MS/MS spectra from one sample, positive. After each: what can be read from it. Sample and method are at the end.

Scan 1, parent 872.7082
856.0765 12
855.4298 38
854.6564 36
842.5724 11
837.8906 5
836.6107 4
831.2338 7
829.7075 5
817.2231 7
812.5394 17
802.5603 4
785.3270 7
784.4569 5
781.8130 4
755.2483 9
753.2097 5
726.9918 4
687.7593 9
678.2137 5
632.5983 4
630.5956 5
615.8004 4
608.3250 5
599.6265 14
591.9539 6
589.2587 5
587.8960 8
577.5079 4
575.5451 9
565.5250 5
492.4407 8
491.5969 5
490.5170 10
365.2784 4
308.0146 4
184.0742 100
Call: phosphatidylcholine; PC 42:1; C50H98NO8P; [M+H]+. Elutes at 83.3 min.
Fragment ions: 829.7075 C49H98O7P+ (HNCO lost); 632.5983 C41H78NO3+; 630.5956 C38H81NO3P+; 492.4407 C31H58NO3+; 184.0742 C5H15NO4P+

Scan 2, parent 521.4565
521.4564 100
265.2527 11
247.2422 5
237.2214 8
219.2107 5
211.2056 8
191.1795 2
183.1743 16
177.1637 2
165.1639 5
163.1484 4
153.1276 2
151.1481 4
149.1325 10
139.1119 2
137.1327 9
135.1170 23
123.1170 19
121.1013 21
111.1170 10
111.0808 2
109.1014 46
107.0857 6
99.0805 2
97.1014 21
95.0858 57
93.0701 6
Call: Ion formula C33H61O4+; adduct and structure open. Likely class: Glycerolipids. Elutes at 68.9 min.
Fragment ions: 521.4564 C33H61O4+ (precursor); 265.2527 C18H33O+; 247.2422 C18H31+; 237.2214 C16H29O+; 219.2107 C16H27+; 211.2056 C14H27O+; 183.1743 C12H23O+; 165.1639 C12H21+; 163.1484 C12H19+; 151.1481 C11H19+; 149.1325 C11H17+; 137.1327 C10H17+; 135.1170 C10H15+; 123.1170 C9H15+; 121.1013 C9H13+; 111.1170 C8H15+; 111.0808 C7H11O+; 109.1014 C8H13+; 107.0857 C8H11+; 97.1014 C7H13+; 95.0858 C7H11+; 93.0701 C7H9+

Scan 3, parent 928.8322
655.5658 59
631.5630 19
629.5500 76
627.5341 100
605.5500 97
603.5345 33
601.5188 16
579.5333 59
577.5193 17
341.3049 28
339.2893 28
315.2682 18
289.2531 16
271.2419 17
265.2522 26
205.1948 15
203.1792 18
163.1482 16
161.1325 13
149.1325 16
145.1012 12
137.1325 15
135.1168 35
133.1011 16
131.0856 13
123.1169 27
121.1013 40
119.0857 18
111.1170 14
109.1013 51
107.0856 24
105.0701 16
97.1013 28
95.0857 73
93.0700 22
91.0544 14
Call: [M+NH4]+ of TG 56:4, C59H106O6 (rule-based lipid annotation). Elutes at 71.2 min.
Fragment ions: 655.5658 C43H75O4+; 629.5500 C41H73O4+; 627.5341 C41H71O4+; 605.5500 C39H73O4+; 603.5345 C39H71O4+; 601.5188 C39H69O4+; 579.5333 C37H71O4+; 577.5193 C37H69O4+; 341.3049 C21H41O3+; 339.2893 C21H39O3+; 315.2682 C22H35O+; 289.2531 C20H33O+; 271.2419 C20H31+; 265.2522 C18H33O+; 205.1948 C15H25+; 203.1792 C15H23+; 163.1482 C12H19+; 161.1325 C12H17+; 149.1325 C11H17+; 145.1012 C11H13+; 137.1325 C10H17+; 135.1168 C10H15+; 133.1011 C10H13+; 131.0856 C10H11+; 123.1169 C9H15+; 121.1013 C9H13+; 119.0857 C9H11+; 111.1170 C8H15+; 109.1013 C8H13+; 107.0856 C8H11+; 105.0701 C8H9+; 97.1013 C7H13+; 95.0857 C7H11+; 93.0700 C7H9+; 91.0544 C7H7+

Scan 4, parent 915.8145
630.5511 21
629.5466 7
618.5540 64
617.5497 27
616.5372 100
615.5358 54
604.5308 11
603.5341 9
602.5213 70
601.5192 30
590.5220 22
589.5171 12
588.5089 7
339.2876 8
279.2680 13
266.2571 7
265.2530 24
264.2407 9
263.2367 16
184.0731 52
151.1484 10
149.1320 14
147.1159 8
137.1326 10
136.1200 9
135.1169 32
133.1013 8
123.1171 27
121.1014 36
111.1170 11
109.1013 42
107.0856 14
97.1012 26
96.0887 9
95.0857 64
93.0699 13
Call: Formula C57H103NO6 ([M+NH4]+), rings plus double bonds: 7. No structure assigned. Elutes at 70.4 min.
Fragment ions: 629.5466 C36H73N2O6+; 615.5358 C40H71O4+; 604.5308 C38H70NO4+; 603.5341 C39H71O4+; 601.5192 C39H69O4+; 279.2680 C19H35O+; 265.2530 C18H33O+; 263.2367 C18H31O+; 184.0731 C9H12O4+•; 151.1484 C11H19+; 149.1320 C11H17+; 147.1159 C11H15+; 137.1326 C10H17+; 135.1169 C10H15+; 133.1013 C10H13+; 123.1171 C9H15+; 121.1014 C9H13+; 111.1170 C8H15+; 109.1013 C8H13+; 107.0856 C8H11+; 97.1012 C7H13+; 95.0857 C7H11+; 93.0699 C7H9+

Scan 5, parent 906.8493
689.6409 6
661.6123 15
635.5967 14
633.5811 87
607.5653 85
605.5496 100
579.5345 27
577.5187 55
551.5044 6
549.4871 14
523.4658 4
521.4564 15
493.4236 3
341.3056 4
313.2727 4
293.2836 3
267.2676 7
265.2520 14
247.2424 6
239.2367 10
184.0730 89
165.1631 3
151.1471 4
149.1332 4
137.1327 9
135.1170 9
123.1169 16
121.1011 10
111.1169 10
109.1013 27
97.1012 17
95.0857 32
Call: Lipid: TG 54:1 (C57H108O6, [M+NH4]+). Elutes at 72.3 min.
Fragment ions: 661.6123 C43H81O4+; 635.5967 C41H79O4+; 633.5811 C41H77O4+; 607.5653 C39H75O4+; 605.5496 C39H73O4+; 579.5345 C37H71O4+; 577.5187 C37H69O4+; 551.5044 C35H67O4+; 549.4871 C35H65O4+; 521.4564 C33H61O4+; 341.3056 C21H41O3+; 313.2727 C19H37O3+; 267.2676 C18H35O+; 265.2520 C18H33O+; 247.2424 C18H31+; 239.2367 C16H31O+; 137.1327 C10H17+; 135.1170 C10H15+; 123.1169 C9H15+; 121.1011 C9H13+; 111.1169 C8H15+; 109.1013 C8H13+; 97.1012 C7H13+; 95.0857 C7H11+

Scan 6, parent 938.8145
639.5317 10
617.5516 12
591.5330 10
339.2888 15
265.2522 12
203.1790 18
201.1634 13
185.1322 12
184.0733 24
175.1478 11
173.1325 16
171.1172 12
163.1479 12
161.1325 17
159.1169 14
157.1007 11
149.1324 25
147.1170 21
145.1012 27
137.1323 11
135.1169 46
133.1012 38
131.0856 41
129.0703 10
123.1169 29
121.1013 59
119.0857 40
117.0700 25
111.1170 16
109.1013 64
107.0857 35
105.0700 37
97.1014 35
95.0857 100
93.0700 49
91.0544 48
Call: Ion C60H108NO6+, likely [M+NH4]+ of C60H104O6; structure open. Likely class: Glycerolipids. Elutes at 70.2 min.
Fragment ions: 617.5516 C40H73O4+; 591.5330 C38H71O4+; 339.2888 C21H39O3+; 265.2522 C18H33O+; 203.1790 C15H23+; 201.1634 C15H21+; 185.1322 C14H17+; 184.0733 C9H12O4+•; 175.1478 C13H19+; 173.1325 C13H17+; 171.1172 C13H15+; 163.1479 C12H19+; 161.1325 C12H17+; 159.1169 C12H15+; 157.1007 C12H13+; 149.1324 C11H17+; 147.1170 C11H15+; 145.1012 C11H13+; 137.1323 C10H17+; 135.1169 C10H15+; 133.1012 C10H13+; 131.0856 C10H11+; 129.0703 C10H9+; 123.1169 C9H15+; 121.1013 C9H13+; 119.0857 C9H11+; 117.0700 C9H9+; 111.1170 C8H15+; 109.1013 C8H13+; 107.0857 C8H11+; 105.0700 C8H9+; 97.1014 C7H13+; 95.0857 C7H11+; 93.0700 C7H9+; 91.0544 C7H7+

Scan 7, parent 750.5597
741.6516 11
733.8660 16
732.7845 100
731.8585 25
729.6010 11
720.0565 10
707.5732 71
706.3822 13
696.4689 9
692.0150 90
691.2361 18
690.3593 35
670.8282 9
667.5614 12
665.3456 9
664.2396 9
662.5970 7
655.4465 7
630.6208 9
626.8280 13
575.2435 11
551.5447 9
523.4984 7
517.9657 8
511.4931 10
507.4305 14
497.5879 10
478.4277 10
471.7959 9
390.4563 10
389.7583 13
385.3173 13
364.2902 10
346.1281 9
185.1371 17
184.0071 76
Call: Unknown. Elutes at 86.7 min.

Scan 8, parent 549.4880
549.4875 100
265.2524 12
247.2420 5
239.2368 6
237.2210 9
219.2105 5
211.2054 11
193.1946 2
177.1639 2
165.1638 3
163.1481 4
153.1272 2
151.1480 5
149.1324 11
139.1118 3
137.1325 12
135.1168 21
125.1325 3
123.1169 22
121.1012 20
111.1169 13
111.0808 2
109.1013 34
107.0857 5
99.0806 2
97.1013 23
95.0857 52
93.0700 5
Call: Ion formula C35H65O4+; adduct and structure open. Likely class: Glycerolipids. Elutes at 68.9 min.
Fragment ions: 549.4875 C35H65O4+ (precursor); 265.2524 C18H33O+; 247.2420 C18H31+; 239.2368 C16H31O+; 237.2210 C16H29O+; 219.2105 C16H27+; 211.2054 C14H27O+; 193.1946 C14H25+; 165.1638 C12H21+; 163.1481 C12H19+; 153.1272 C10H17O+; 151.1480 C11H19+; 149.1324 C11H17+; 139.1118 C9H15O+; 137.1325 C10H17+; 135.1168 C10H15+; 125.1325 C9H17+; 123.1169 C9H15+; 121.1012 C9H13+; 111.1169 C8H15+; 111.0808 C7H11O+; 109.1013 C8H13+; 107.0857 C8H11+; 97.1013 C7H13+; 95.0857 C7H11+; 93.0700 C7H9+

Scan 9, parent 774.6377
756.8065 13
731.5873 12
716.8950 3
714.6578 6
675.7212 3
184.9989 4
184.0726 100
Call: [M+H]+ of PC O-36:1, C44H88NO7P (rule-based lipid annotation). Elutes at 88.9 min.
Fragment ions: 184.0726 C5H15NO4P+

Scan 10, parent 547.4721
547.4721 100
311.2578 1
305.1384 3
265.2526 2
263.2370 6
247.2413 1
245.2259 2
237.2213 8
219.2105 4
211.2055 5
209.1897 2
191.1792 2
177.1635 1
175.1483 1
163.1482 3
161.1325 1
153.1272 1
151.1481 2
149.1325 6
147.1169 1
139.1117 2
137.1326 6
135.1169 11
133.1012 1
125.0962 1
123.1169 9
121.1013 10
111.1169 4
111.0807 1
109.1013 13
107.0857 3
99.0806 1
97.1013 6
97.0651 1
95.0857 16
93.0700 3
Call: Ion C35H63O4+, likely [M+H-H2O]+ of C35H64O5; structure open. Likely class: Glycerolipids. Elutes at 69.1 min.
Fragment ions: 547.4721 C35H63O4+ (precursor); 311.2578 C19H35O3+; 265.2526 C18H33O+; 263.2370 C18H31O+; 247.2413 C18H31+; 245.2259 C18H29+; 237.2213 C16H29O+; 219.2105 C16H27+; 211.2055 C14H27O+; 209.1897 C14H25O+; 191.1792 C14H23+; 177.1635 C13H21+; 175.1483 C13H19+; 163.1482 C12H19+; 161.1325 C12H17+; 153.1272 C10H17O+; 151.1481 C11H19+; 149.1325 C11H17+; 147.1169 C11H15+; 139.1117 C9H15O+; 137.1326 C10H17+; 135.1169 C10H15+; 133.1012 C10H13+; 125.0962 C8H13O+; 123.1169 C9H15+; 121.1013 C9H13+; 111.1169 C8H15+; 111.0807 C7H11O+; 109.1013 C8H13+; 107.0857 C8H11+; 99.0806 C6H11O+; 97.1013 C7H13+; 97.0651 C6H9O+; 95.0857 C7H11+; 93.0700 C7H9+

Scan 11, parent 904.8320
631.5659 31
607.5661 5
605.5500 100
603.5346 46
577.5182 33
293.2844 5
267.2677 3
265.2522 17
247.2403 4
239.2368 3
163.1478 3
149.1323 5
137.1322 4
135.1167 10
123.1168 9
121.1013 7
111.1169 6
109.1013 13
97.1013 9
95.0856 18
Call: Lipid: TG 54:2 (C57H106O6, [M+NH4]+). Elutes at 71.6 min.
Fragment ions: 631.5659 C41H75O4+; 607.5661 C39H75O4+; 605.5500 C39H73O4+; 603.5346 C39H71O4+; 577.5182 C37H69O4+; 293.2844 C20H37O+; 265.2522 C18H33O+; 149.1323 C11H17+; 135.1167 C10H15+; 123.1168 C9H15+; 121.1013 C9H13+; 111.1169 C8H15+; 109.1013 C8H13+; 97.1013 C7H13+; 95.0856 C7H11+

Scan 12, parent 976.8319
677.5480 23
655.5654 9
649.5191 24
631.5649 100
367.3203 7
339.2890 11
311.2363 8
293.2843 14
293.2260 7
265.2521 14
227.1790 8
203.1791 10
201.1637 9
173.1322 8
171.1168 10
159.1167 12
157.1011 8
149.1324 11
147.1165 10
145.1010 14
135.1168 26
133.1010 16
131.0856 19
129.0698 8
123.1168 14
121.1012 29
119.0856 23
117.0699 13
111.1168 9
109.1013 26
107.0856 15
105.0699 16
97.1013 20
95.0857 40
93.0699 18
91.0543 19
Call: Level 3: TG 60:8 | C63H106O6 | [M+NH4]+. Elutes at 70.4 min.
Fragment ions: 677.5480 C45H73O4+; 655.5654 C43H75O4+; 649.5191 C43H69O4+; 631.5649 C41H75O4+; 367.3203 C23H43O3+; 339.2890 C21H39O3+; 311.2363 C22H31O+; 293.2843 C20H37O+; 293.2260 C22H29+; 265.2521 C18H33O+; 227.1790 C17H23+; 203.1791 C15H23+; 201.1637 C15H21+; 173.1322 C13H17+; 171.1168 C13H15+; 159.1167 C12H15+; 157.1011 C12H13+; 149.1324 C11H17+; 147.1165 C11H15+; 145.1010 C11H13+; 135.1168 C10H15+; 133.1010 C10H13+; 131.0856 C10H11+; 129.0698 C10H9+; 123.1168 C9H15+; 121.1012 C9H13+; 119.0856 C9H11+; 117.0699 C9H9+; 111.1168 C8H15+; 109.1013 C8H13+; 107.0856 C8H11+; 105.0699 C8H9+; 97.1013 C7H13+; 95.0857 C7H11+; 93.0699 C7H9+; 91.0543 C7H7+

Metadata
Sample origin: Homo sapiens
Acquired on: LTQ Orbitrap Velos
Sample: strain: Calu-3; time: 12 h; material: cultured lung cells, lipid extract; extract: MPLEx chloroform/methanol, organic phase (lipids); treatment: mock infection; method: lipidomics LC-MS/MS, positive mode, C18 column, LTQ Orbitrap Velos
Title: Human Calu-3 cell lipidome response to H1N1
